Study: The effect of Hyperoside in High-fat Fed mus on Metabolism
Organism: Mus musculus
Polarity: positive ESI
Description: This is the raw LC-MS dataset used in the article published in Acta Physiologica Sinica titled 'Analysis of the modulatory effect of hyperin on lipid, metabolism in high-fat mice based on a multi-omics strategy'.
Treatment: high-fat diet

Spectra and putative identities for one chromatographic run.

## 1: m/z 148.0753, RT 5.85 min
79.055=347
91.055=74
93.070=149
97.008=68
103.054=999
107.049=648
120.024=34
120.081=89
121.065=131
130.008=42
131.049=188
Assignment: Composition C9H10NO+; not identified further. Estimated probability 1.00.
Peak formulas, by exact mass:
  79.055 = C6H7+ (loss of C3H3NO)
  91.055 = C7H7+ (loss of C2H3NO)
  93.070 = C7H9+ (loss of C2HNO)
  103.054 = C8H7+ (loss of CH3NO)
  107.049 = C7H7O+ (loss of C2H3N)
  120.081 = C8H10N+ (loss of CO)
  121.065 = C8H9O+ (loss of HCN)
  131.049 = C9H7O+ (loss of NH3)

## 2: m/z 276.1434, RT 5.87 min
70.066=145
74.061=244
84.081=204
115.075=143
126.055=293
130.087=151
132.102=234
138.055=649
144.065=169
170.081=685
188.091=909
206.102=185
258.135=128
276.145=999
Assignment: Composition C12H22NO6+; not identified further. Estimated probability 0.97.
Candidates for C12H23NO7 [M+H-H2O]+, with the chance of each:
  CCCC(=O)N(CCO)C1C(O)OC(CO)C(O)C1O (in silico) 0.14
  CC(C)C(=O)N(CCO)C1C(O)OC(CO)C(O)C1O (in silico) 0.04
  none of these 0.82
Peak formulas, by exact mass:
  70.066 = C4H8N+
  74.061 = C3H8NO+
  84.081 = C5H10N+ (loss of C7H12O6)
  115.075 = C6H11O2+ (loss of C6H11NO4)
  126.055 = C6H8NO2+ (loss of C6H14O4)
  130.087 = C6H12NO2+ (loss of C6H10O4)
  132.102 = C6H14NO2+ (loss of C6H8O4)
  138.055 = C7H8NO2+ (loss of C5H14O4)
  144.065 = C6H10NO3+ (loss of C6H12O3)
  170.081 = C8H12NO3+ (loss of C4H10O3)
  188.091 = C8H14NO4+ (loss of C4H8O2)
  206.102 = C8H16NO5+ (loss of C4H6O)
  276.145 = C12H22NO6+ precursor

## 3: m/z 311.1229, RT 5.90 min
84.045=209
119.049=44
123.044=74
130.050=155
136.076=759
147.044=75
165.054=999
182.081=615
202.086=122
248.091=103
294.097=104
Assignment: [M+H]+ of Glutamyltyrosine (C14H18N2O6); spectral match. NC(CCC(=O)NC(Cc1ccc(O)cc1)C(=O)O)C(=O)O. Class: Organic acids and derivatives / Carboxylic acids and derivatives.
Peak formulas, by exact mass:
  84.045 = C4H6NO+
  119.049 = C8H7O+ (loss of C6H12N2O5)
  123.044 = C7H7O2+ (loss of C7H12N2O4)
  130.050 = C5H8NO3+ (piece *C(=O)CCC(N)C(=O)O)
  136.076 = C8H10NO+ tyrosine immonium
  147.044 = C9H7O2+ (loss of C5H12N2O4)
  165.054 = C9H9O3+ (piece *C(Cc1ccc(O)cc1)C(=O)O)
  182.081 = C9H12NO3+ (piece *NC(Cc1ccc(O)cc1)C(=O)O)
  202.086 = C12H12NO2+ (loss of C2H7NO4)
  248.091 = C13H14NO4+ (loss of CH5NO2)
  294.097 = C14H16NO6+ (loss of NH3)

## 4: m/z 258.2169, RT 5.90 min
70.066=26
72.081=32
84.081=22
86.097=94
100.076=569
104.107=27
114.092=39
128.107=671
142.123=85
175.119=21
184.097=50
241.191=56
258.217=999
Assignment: Ion C13H28N3O2+, likely [M+H]+ of C13H27N3O2; structure open. Estimated probability 0.86.
Candidates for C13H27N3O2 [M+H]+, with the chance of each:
  CCCC(=O)NCCCCNCCCNC(C)=O (in silico) 0.12
  CCCC(=O)NCCCNCCCCNC(C)=O (in silico) 0.07
  none of these 0.81
Peak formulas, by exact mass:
  72.081 = C4H10N+ (loss of C9H18N2O2)
  86.097 = C5H12N+ (loss of C8H16N2O2)
  100.076 = C5H10NO+ (loss of C8H18N2O)
  104.107 = C5H14NO+ (loss of C8H14N2O)
  114.092 = C6H12NO+ (loss of C7H16N2O)
  128.107 = C7H14NO+ (loss of C6H14N2O)
  142.123 = C8H16NO+ (loss of C5H12N2O)
  241.191 = C13H25N2O2+ (loss of NH3)
  258.217 = C13H28N3O2+ precursor

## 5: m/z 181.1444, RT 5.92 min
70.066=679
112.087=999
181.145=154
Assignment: Composition C9H17N4+; not identified further. Estimated probability 0.99.
Peak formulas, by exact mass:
  70.066 = C4H8N+ (loss of C5H9N3)
  112.087 = C5H10N3+ (loss of C4H7N)
  181.145 = C9H17N4+ precursor

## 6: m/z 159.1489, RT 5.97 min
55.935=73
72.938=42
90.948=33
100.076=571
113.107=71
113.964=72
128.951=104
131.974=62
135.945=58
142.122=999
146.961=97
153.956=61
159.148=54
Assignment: Ion C8H19N2O+, likely [M+H]+ of C8H18N2O; structure open. Estimated probability 0.93.
Candidates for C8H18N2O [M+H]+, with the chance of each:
  N-(3-aminopropyl)pentanamide, CCCCC(=O)NCCCN (in silico) 0.05
  putrescine-C4:0, CCCC(=O)NCCCCN 0.05
  5-amino-N-propylpentanamide, CCCNC(=O)CCCCN 0.03
  none of these 0.87
Peak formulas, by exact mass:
  100.076 = C5H10NO+ (loss of C3H9N)
  113.107 = C6H13N2+ (loss of C2H6O)
  142.122 = C8H16NO+ (loss of NH3)
  159.148 = C8H19N2O+ precursor

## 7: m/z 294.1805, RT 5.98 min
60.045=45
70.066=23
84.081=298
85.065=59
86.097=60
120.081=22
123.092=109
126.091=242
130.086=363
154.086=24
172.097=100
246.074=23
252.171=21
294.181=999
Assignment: Ion formula probably C15H24N3O3+. Class: Carboxylic acids and derivatives. Estimated probability 0.71.
Peak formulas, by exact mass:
  60.045 = C2H6NO+
  70.066 = C4H8N+
  84.081 = C5H10N+
  85.065 = C5H9O+
  86.097 = C5H12N+
  120.081 = C8H10N+ (loss of C7H14N2O3)
  123.092 = C7H11N2+ (loss of C8H13NO3)
  126.091 = C7H12NO+ (loss of C8H12N2O2)
  130.086 = C6H12NO2+ (loss of C9H12N2O)
  154.086 = C8H12NO2+ (loss of C7H12N2O)
  172.097 = C8H14NO3+ (loss of C7H10N2)
  252.171 = C13H22N3O2+ (loss of C2H2O)
  294.181 = C15H24N3O3+ precursor

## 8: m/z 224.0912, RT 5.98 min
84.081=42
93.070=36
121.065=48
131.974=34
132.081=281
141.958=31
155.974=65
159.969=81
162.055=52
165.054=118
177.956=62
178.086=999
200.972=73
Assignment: Ion C11H14NO4+, likely [M+H]+ of C11H13NO4; structure open. Class: Carboxylic acids and derivatives. Estimated probability 0.92.
Candidates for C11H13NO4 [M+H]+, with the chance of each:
  2-(carboxymethylamino)-3-phenylpropanoic acid, O=C(O)CNC(Cc1ccccc1)C(=O)O 0.48
  none of these 0.52
Peak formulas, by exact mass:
  84.081 = C5H10N+ (loss of C6H4O4)
  121.065 = C8H9O+ (loss of C3H5NO3)
  132.081 = C9H10N+ (loss of C2H4O4)
  162.055 = C9H8NO2+ (loss of C2H6O2)
  165.054 = C9H9O3+ (loss of C2H5NO)
  178.086 = C10H12NO2+ (loss of CH2O2)

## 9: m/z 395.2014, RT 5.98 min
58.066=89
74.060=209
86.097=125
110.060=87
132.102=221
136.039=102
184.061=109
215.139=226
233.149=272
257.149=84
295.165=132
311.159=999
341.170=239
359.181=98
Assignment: Ion formula probably C16H31N2O9+. Estimated probability 0.88.
Peak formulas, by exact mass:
  58.066 = C3H8N+
  74.060 = C3H8NO+
  86.097 = C5H12N+
  110.060 = C6H8NO+
  132.102 = C6H14NO2+
  136.039 = C7H6NO2+
  184.061 = C8H10NO4+
  215.139 = C10H19N2O3+ (loss of C6H12O6)
  233.149 = C10H21N2O4+ (loss of C6H10O5)
  257.149 = C12H21N2O4+ (loss of C4H10O5)
  295.165 = C15H23N2O4+ (loss of CH8O5)
  311.159 = C15H23N2O5+ (loss of CH8O4)
  341.170 = C16H25N2O6+ (loss of 3 H2O)
  359.181 = C16H27N2O7+ (loss of 2 H2O)

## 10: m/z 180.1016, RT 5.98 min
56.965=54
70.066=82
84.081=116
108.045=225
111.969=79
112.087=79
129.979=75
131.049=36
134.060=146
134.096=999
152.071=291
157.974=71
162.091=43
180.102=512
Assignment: Ion C10H14NO2+, likely [M+H]+ of C10H13NO2; structure open. Estimated probability 0.92.
Peak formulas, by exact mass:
  70.066 = C4H8N+ (loss of C6H6O2)
  84.081 = C5H10N+ (loss of C5H4O2)
  108.045 = C6H6NO+ (loss of C4H8O)
  134.060 = C8H8NO+ (loss of C2H6O)
  134.096 = C9H12N+ (loss of CH2O2)
  152.071 = C8H10NO2+ (loss of C2H4)
  162.091 = C10H12NO+ (loss of H2O)
  180.102 = C10H14NO2+ precursor

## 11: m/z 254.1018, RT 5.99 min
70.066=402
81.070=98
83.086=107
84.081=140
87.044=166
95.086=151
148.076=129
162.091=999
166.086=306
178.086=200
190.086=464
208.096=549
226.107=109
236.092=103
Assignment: Ion C12H16NO5+, likely [M+H]+ of C12H15NO5; structure open. Estimated probability 0.91.
Peak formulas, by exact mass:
  70.066 = C4H8N+ (loss of C8H8O5)
  81.070 = C6H9+ (loss of C6H7NO5)
  83.086 = C6H11+ (loss of C6H5NO5)
  84.081 = C5H10N+ (loss of C7H6O5)
  87.044 = C4H7O2+ (loss of C8H9NO3)
  95.086 = C7H11+ (loss of C5H5NO5)
  148.076 = C9H10NO+ (loss of C3H6O4)
  162.091 = C10H12NO+ (loss of C2H4O4)
  166.086 = C9H12NO2+ (loss of C3H4O3)
  178.086 = C10H12NO2+ (loss of C2H4O3)
  190.086 = C11H12NO2+ (loss of CH2O2 + H2O)
  208.096 = C11H14NO3+ (loss of CH2O2)
  226.107 = C11H16NO4+ (loss of CO)
  236.092 = C12H14NO4+ (loss of H2O)

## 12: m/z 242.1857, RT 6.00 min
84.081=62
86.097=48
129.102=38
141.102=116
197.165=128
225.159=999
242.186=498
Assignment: Composition C12H24N3O2+; not identified further. Estimated probability 0.96.
Peak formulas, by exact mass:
  84.081 = C5H10N+ (loss of C7H14N2O2)
  86.097 = C5H12N+ (loss of C7H12N2O2)
  141.102 = C7H13N2O+ (loss of C5H11NO)
  197.165 = C11H21N2O+ (loss of CH3NO)
  225.159 = C12H21N2O2+ (loss of NH3)
  242.186 = C12H24N3O2+ precursor

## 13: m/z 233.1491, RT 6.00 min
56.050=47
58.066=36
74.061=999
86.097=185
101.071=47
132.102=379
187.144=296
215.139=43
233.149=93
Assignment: Composition C10H21N2O4+; not identified further. Class: Carboxylic acids and derivatives. Estimated probability 1.00. Co-elutes with 9, which gives this ion as a fragment: possibly formed in the source.
Peak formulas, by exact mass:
  56.050 = C3H6N+ (loss of C7H15NO4)
  74.061 = C3H8NO+ (loss of C7H13NO3)
  86.097 = C5H12N+ (loss of C5H9NO4)
  101.071 = C4H9N2O+ (loss of C6H12O3)
  132.102 = C6H14NO2+ (loss of C4H7NO2)
  187.144 = C9H19N2O2+ (loss of CH2O2)
  215.139 = C10H19N2O3+ (loss of H2O)
  233.149 = C10H21N2O4+ precursor

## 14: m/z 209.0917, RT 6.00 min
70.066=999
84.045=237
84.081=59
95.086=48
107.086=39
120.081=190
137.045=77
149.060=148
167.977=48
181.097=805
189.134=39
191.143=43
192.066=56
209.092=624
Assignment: Composition C10H13N2O3+; not identified further. Estimated probability 0.98.
Candidates, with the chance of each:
  1,7-diazatricyclo[7.3.0.03,7]dodecane-2,6,8-trione, O=C1C2CCC(=O)N2C(=O)C2CCCN12 as [M+H]+ 0.24
  Cyclo(Pro-Glu), O=C(O)CCC1NC(=O)C2CCCN2C1=O as [M+H-H2O]+ 0.06
  PyroGlu-Pro, O=C1CCC(C(=O)N2CCCC2C(=O)O)N1 as [M+H-H2O]+ 0.03
  none of these 0.67
Peak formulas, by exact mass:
  70.066 = C4H8N+ (loss of C6H5NO3)
  84.045 = C4H6NO+ (loss of C6H7NO2)
  84.081 = C5H10N+ (loss of C5H3NO3)
  95.086 = C7H11+ (loss of C3H2N2O3)
  120.081 = C8H10N+ (loss of C2H3NO3)
  149.060 = C9H9O2+ (loss of CH4N2O)
  181.097 = C9H13N2O2+ (loss of CO)
  192.066 = C10H10NO3+ (loss of NH3)
  209.092 = C10H13N2O3+ precursor

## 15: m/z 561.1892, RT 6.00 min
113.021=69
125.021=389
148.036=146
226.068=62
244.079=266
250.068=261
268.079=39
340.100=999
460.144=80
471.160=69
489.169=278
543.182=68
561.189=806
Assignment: Ion C21H34N2NaO14+, likely [M+Na]+ of C21H34N2O14; structure open. Class: Organooxygen compounds. Estimated probability 0.99.
Candidates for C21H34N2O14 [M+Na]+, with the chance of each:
  CC(=O)NC1C(O)OC(CO)C(OC2OC(COC(C)=O)C(O)C(OC(C)C(=O)O)C2NC(C)=O)C1O (in silico) 0.13
  (NAG)(DAM)-None, CC(=O)NC1C(OC2C(COC(C)=O)OC(O)C(NC(C)=O)C2OC(C)C(=O)O)OC(CO)C(O)C1O 0.12
  (DAG)(NAM)-None, CC(=O)NC1C(OC2C(CO)OC(O)C(NC(C)=O)C2OC(C)C(=O)O)OC(COC(C)=O)C(O)C1O 0.04
  none of these 0.71
Peak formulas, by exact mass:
  113.021 = C3H6NaO3+
  125.021 = C4H6NaO3+
  148.036 = C6H7NNaO2+
  226.068 = C8H13NNaO5+
  244.079 = C8H15NNaO6+
  250.068 = C10H13NNaO5+
  340.100 = C13H19NNaO8+
  489.169 = C18H30N2NaO12+ (loss of C3H4O2)
  561.189 = C21H34N2NaO14+ precursor

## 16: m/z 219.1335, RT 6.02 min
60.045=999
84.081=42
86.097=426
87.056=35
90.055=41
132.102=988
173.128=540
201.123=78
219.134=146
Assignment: Serylleucine, C9H18N2O4, [M+H]+, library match (level 2). SMILES CC(C)CC(NC(=O)C(N)CO)C(=O)O Isomers are not excluded. Belongs to Organic acids and derivatives > Carboxylic acids and derivatives.
Peak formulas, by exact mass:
  60.045 = C2H6NO+ (loss of C7H13NO3)
  86.097 = C5H12N+ (loss of C4H7NO4)
  87.056 = C3H7N2O+ (loss of C6H12O3)
  90.055 = C3H8NO2+ (loss of C6H11NO2)
  132.102 = C6H14NO2+ (loss of C3H5NO2)
  173.128 = C8H17N2O2+ (loss of CH2O2)
  201.123 = C9H17N2O3+ (loss of H2O)
  219.134 = C9H19N2O4+ precursor

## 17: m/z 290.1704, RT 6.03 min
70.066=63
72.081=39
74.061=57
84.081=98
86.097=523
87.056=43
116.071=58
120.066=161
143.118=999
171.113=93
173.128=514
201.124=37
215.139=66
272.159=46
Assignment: Ion C12H24N3O5+, likely [M+H]+ of C12H23N3O5; structure open. Class: Carboxylic acids and derivatives. Estimated probability 0.97.
Candidates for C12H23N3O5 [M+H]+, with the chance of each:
  Leu-Ser-Ala, CC(C)CC(N)C(=O)NC(CO)C(=O)NC(C)C(=O)O 0.08
  Ser-Leu-Ala, CC(C)CC(NC(=O)C(N)CO)C(=O)NC(C)C(=O)O 0.07
  Gly-Leu-Thr, CC(C)CC(NC(=O)CN)C(=O)NC(C(=O)O)C(C)O 0.06
  none of these 0.79
Peak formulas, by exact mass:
  70.066 = C4H8N+
  74.061 = C3H8NO+
  84.081 = C5H10N+
  86.097 = C5H12N+
  87.056 = C3H7N2O+
  116.071 = C5H10NO2+ (loss of C7H14N2O3)
  120.066 = C4H10NO3+ (loss of C8H14N2O2)
  143.118 = C7H15N2O+ (loss of C5H9NO4)
  171.113 = C8H15N2O2+ (loss of C4H9NO3)
  173.128 = C8H17N2O2+ (loss of C4H7NO3)
  215.139 = C10H19N2O3+ (loss of C2H5NO2)

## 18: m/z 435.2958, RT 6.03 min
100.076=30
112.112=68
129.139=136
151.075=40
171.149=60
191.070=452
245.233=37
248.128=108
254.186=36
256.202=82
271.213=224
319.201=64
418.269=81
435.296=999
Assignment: Formula C23H38N4O4 ([M+H]+), rings plus double bonds: 7. No structure assigned.
Peak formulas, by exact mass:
  100.076 = C5H10NO+
  112.112 = C7H14N+
  129.139 = C7H17N2+
  151.075 = C9H11O2+
  171.149 = C9H19N2O+
  191.070 = C11H11O3+
  245.233 = C12H29N4O+ (loss of C11H10O3)
  248.128 = C14H18NO3+ (loss of C9H21N3O)
  254.186 = C13H24N3O2+ (loss of C10H15NO2)
  256.202 = C13H26N3O2+ (loss of C10H13NO2)
  271.213 = C13H27N4O2+ (loss of C10H12O2)
  319.201 = C18H27N2O3+ (loss of C5H12N2O)
  418.269 = C23H36N3O4+ (loss of NH3)
  435.296 = C23H39N4O4+ precursor

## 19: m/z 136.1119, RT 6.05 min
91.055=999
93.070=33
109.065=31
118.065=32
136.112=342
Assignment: Composition C9H14N+; not identified further. Class: Benzene and substituted derivatives. Estimated probability 1.00.
Peak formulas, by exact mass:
  91.055 = C7H7+ (loss of C2H7N)
  136.112 = C9H14N+ precursor

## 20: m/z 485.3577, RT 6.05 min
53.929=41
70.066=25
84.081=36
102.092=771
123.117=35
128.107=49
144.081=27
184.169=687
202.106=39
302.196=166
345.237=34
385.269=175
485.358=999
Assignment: Ion C26H49N2O6+, likely [M+H]+ of C26H48N2O6; structure open. Class: Piperidines. Estimated probability 0.99.
Candidates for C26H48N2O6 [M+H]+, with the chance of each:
  CC1(C)CC(OC(=O)CCC(=O)OC2CC(C)(C)N(CCO)C(C)(C)C2)CC(C)(C)N1CCO 0.49
  CCON1C(C)(C)CC(OC(=O)CCC(=O)OC2CC(C)(C)N(OCC)C(C)(C)C2)CC1(C)C 0.05
  none of these 0.46
Peak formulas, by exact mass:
  84.081 = C5H10N+
  102.092 = C5H12NO+
  123.117 = C9H15+
  128.107 = C7H14NO+
  184.169 = C11H22NO+
  202.106 = C9H16NO4+
  302.196 = C15H28NO5+ (loss of C11H21NO)
  385.269 = C20H37N2O5+ (loss of C6H12O)
  485.358 = C26H49N2O6+ precursor

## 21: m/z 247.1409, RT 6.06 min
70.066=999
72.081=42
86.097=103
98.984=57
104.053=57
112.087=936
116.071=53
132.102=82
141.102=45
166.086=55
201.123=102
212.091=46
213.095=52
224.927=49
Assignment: Composition C12H20N2NaO2+; not identified further. This ion alone may not settle the call. Estimated probability 0.90.
Peak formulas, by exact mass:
  70.066 = C4H8N+ (loss of C8H12NNaO2)
  72.081 = C4H10N+ (loss of C8H10NNaO2)
  86.097 = C5H12N+ (loss of C7H8NNaO2)
  116.071 = C5H10NO2+ (loss of C7H10NNa)
  132.102 = C6H14NO2+ (loss of C6H6NNa)
  141.102 = C7H13N2O+ (loss of C5H7NaO)
  166.086 = C9H12NO2+ (loss of C3H8NNa)

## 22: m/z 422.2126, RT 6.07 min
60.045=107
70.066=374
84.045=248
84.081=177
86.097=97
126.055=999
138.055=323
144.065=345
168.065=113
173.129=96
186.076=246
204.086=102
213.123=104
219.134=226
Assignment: Ion C17H32N3O9+, likely [M+H]+ of C17H31N3O9; structure open. Estimated probability 0.97.
Candidates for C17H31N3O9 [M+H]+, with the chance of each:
  CC(=O)NC1C(OCC(N)C(=O)NC(CC(C)C)C(=O)O)OC(CO)C(O)C1O (in silico) 0.07
  CCC(C)C(NC(=O)C(N)COC1OC(CO)C(O)C(O)C1NC(C)=O)C(=O)O (in silico) 0.07
  none of these 0.86
Peak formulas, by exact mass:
  60.045 = C2H6NO+
  70.066 = C4H8N+
  84.045 = C4H6NO+
  84.081 = C5H10N+
  86.097 = C5H12N+
  126.055 = C6H8NO2+
  138.055 = C7H8NO2+
  144.065 = C6H10NO3+
  168.065 = C8H10NO3+
  173.129 = C8H17N2O2+
  186.076 = C8H12NO4+
  204.086 = C8H14NO5+
  213.123 = C10H17N2O3+
  219.134 = C9H19N2O4+

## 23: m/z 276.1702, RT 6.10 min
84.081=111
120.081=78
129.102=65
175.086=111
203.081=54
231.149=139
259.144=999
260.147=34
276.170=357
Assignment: Ion C15H22N3O2+, likely [M+H]+ of C15H21N3O2; structure open. Class: Carboxylic acids and derivatives. Estimated probability 0.71.
Candidates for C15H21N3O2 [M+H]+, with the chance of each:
  3-(4-aminobutyl)-6-benzylpiperazine-2,5-dione, NCCCCC1NC(=O)C(Cc2ccccc2)NC1=O 0.39
  none of these 0.61
Peak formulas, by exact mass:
  84.081 = C5H10N+ (loss of C10H12N2O2)
  120.081 = C8H10N+ (loss of C7H12N2O2)
  129.102 = C6H13N2O+ (loss of C9H9NO)
  175.086 = C10H11N2O+ (loss of C5H11NO)
  203.081 = C11H11N2O2+ (loss of C4H11N)
  231.149 = C14H19N2O+ (loss of CH3NO)
  259.144 = C15H19N2O2+ (loss of NH3)
  276.170 = C15H22N3O2+ precursor

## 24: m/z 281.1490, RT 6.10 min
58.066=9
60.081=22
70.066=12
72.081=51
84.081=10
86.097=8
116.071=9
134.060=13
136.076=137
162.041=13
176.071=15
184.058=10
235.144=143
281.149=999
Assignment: Composition C14H21N2O4+; not identified further. Class: Carboxylic acids and derivatives. Estimated probability 1.00.
Peak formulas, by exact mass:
  58.066 = C3H8N+
  60.081 = C3H10N+
  70.066 = C4H8N+
  72.081 = C4H10N+
  84.081 = C5H10N+ (loss of C9H11NO4)
  86.097 = C5H12N+ (loss of C9H9NO4)
  116.071 = C5H10NO2+ (loss of C9H11NO2)
  134.060 = C8H8NO+ (loss of C6H13NO3)
  136.076 = C8H10NO+ (loss of C6H11NO3)
  176.071 = C10H10NO2+ (loss of C4H11NO2)
  235.144 = C13H19N2O2+ (loss of CH2O2)
  281.149 = C14H21N2O4+ precursor

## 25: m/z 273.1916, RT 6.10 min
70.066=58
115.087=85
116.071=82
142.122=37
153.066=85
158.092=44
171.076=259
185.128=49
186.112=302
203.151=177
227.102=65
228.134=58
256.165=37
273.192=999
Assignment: Ion C12H25N4O3+, likely [M+H]+ of C12H24N4O3; structure open. Estimated probability 0.76.
Peak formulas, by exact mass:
  70.066 = C4H8N+
  115.087 = C5H11N2O+ (loss of C7H14N2O2)
  116.071 = C5H10NO2+ (loss of C7H15N3O)
  142.122 = C8H16NO+ (loss of C4H9N3O2)
  158.092 = C6H12N3O2+ (loss of C6H13NO)
  171.076 = C7H11N2O3+ (loss of C5H14N2)
  185.128 = C9H17N2O2+ (loss of C3H8N2O)
  186.112 = C9H16NO3+ (loss of C3H9N3)
  203.151 = C8H19N4O2+ (loss of C4H6O)
  228.134 = C10H18N3O3+ (loss of C2H7N)
  256.165 = C12H22N3O3+ (loss of NH3)
  273.192 = C12H25N4O3+ precursor

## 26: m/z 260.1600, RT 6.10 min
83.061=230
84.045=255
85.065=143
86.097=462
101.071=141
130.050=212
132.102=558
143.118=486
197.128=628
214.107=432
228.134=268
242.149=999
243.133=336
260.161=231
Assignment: Ion C11H22N3O4+, likely [M+H]+ of C11H21N3O4; structure open. Class: Carboxylic acids and derivatives. Estimated probability 0.96.
Peak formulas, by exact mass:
  83.061 = C4H7N2+ (loss of C7H15NO4)
  84.045 = C4H6NO+ (loss of C7H16N2O3)
  85.065 = C5H9O+ (loss of C6H13N3O3)
  86.097 = C5H12N+ (loss of C6H10N2O4)
  101.071 = C4H9N2O+ (loss of C7H13NO3)
  130.050 = C5H8NO3+ (loss of C6H14N2O)
  132.102 = C6H14NO2+ (loss of C5H8N2O2)
  143.118 = C7H15N2O+ (loss of C4H7NO3)
  197.128 = C10H17N2O2+ (loss of CH5NO2)
  214.107 = C10H16NO4+ (loss of CH6N2)
  228.134 = C10H18N3O3+ (loss of CH4O)
  242.149 = C11H20N3O3+ (loss of H2O)
  243.133 = C11H19N2O4+ (loss of NH3)
  260.161 = C11H22N3O4+ precursor

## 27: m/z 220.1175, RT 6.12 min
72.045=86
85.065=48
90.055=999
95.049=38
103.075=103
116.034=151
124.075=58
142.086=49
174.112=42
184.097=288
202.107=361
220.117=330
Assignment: Level 2: pantothenic acid | C9H17NO5 | [M+H]+ | CC(C)(CO)C(O)C(=O)NCCC(=O)O. (Organooxygen compounds).
Peak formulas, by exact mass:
  72.045 = C3H6NO+ (loss of C6H12O4)
  85.065 = C5H9O+ (loss of C4H9NO4)
  90.055 = C3H8NO2+ (loss of C6H10O3)
  95.049 = C6H7O+ (loss of C3H11NO4)
  103.075 = C5H11O2+ (piece *C(O)C(C)(C)CO)
  116.034 = C4H6NO3+ (piece *C(=O)NCCC(=O)O)
  124.075 = C7H10NO+ (loss of C2H8O4)
  142.086 = C7H12NO2+ (loss of C2H6O3)
  174.112 = C8H16NO3+ (loss of CH2O2)
  184.097 = C9H14NO3+ (loss of 2 H2O)
  202.107 = C9H16NO4+ (loss of H2O)
  220.117 = C9H18NO5+ precursor

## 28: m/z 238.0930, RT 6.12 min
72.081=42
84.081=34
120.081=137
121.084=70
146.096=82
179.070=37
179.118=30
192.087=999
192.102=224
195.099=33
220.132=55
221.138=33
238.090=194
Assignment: Composition C9H12N5O3+; not identified further. Estimated probability 0.94.
Candidates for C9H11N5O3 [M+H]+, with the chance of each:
  Sepiapterin, CC(O)C(=O)C1=Nc2c([nH]c(N)nc2=O)NC1 0.14
  none of these 0.86
Peak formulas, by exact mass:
  192.087 = C8H10N5O+ (loss of CH2O2)

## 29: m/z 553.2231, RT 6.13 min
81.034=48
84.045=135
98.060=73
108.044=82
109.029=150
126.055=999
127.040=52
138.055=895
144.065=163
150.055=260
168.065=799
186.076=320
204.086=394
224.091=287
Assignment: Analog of (NAG)(DAM)-None (CC(=O)NC1C(OC2C(COC(C)=O)OC(O)C(NC(C)=O)C2OC(C)C(=O)O)OC(CO)C(O)C1O); mass difference +14.0157, +CH2. Formula C22H36N2O14, [M+H]+. Reads as one more CH2 (methylated form or homolog). The scaffold is a hypothesis.
Peak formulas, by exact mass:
  126.055 = C6H8NO2+
  138.055 = C7H8NO2+
  144.065 = C6H10NO3+
  150.055 = C8H8NO2+
  168.065 = C8H10NO3+
  186.076 = C8H12NO4+
  204.086 = C8H14NO5+
  224.091 = C11H14NO4+

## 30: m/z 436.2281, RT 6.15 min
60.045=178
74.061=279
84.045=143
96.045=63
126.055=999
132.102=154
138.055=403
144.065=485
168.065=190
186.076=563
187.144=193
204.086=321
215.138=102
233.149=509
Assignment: Ion C18H34N3O9+, likely [M+H]+ of C18H33N3O9; structure open. Class: Organooxygen compounds. Estimated probability 1.00.
Candidates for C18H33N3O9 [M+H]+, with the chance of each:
  CC(=O)NC1C(OC(C)C(N)C(=O)NC(CC(C)C)C(=O)O)OC(CO)C(O)C1O (in silico) 0.10
  CCC(C)C(NC(=O)C(N)C(C)OC1OC(CO)C(O)C(O)C1NC(C)=O)C(=O)O (in silico) 0.06
  none of these 0.84
Peak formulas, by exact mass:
  60.045 = C2H6NO+
  74.061 = C3H8NO+
  84.045 = C4H6NO+
  96.045 = C5H6NO+
  126.055 = C6H8NO2+
  132.102 = C6H14NO2+
  138.055 = C7H8NO2+
  144.065 = C6H10NO3+
  168.065 = C8H10NO3+
  186.076 = C8H12NO4+
  187.144 = C9H19N2O2+
  204.086 = C8H14NO5+
  215.138 = C10H19N2O3+
  233.149 = C10H21N2O4+
